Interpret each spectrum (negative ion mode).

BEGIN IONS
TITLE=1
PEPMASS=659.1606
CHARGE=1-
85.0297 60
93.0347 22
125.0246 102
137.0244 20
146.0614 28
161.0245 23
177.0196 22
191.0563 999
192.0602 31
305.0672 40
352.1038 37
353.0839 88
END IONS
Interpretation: Ion C31H31O16-, likely [M-H]- of C31H32O16; structure open. Class: Organooxygen compounds. Confidence 0.95. Collision energy 27.5.

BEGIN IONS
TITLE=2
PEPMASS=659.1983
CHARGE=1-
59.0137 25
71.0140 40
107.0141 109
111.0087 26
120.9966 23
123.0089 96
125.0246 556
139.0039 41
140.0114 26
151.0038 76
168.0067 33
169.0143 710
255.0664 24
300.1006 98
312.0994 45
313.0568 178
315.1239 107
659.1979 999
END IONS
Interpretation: Ion C32H35O15-, likely [M-H]- of C32H36O15; structure open. Confidence 1.00. Collision energy 27.5.

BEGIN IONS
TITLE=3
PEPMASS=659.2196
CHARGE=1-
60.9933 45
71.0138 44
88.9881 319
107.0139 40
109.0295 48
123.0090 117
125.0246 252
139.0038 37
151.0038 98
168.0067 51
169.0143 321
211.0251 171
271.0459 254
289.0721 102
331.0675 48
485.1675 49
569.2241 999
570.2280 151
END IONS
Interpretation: Ion C29H39O17-, likely [M-H]- of C29H40O17; structure open. Confidence 0.80. Collision energy 27.5.

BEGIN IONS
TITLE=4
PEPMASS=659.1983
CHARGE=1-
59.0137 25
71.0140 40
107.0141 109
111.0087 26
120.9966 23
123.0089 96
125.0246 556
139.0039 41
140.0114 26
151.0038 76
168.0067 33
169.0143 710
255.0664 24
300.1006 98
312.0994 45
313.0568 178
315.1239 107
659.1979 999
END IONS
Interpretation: Ion C32H35O15-, likely [M-H]- of C32H36O15; structure open. Confidence 1.00. Collision energy 27.5.

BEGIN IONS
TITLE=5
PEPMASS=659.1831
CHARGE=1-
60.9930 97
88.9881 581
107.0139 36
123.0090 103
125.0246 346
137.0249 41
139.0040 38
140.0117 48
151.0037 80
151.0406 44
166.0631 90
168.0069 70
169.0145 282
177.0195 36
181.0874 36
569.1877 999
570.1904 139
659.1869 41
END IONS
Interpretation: Composition C28H35O18-; not identified further. Confidence 0.93. Collision energy 27.5.

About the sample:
Study organism: Callistemon rigidus
MS platform: Q Exactive
Study: Reference metabolome of Callistemon rigidus, several tissues, redundant spectra removed
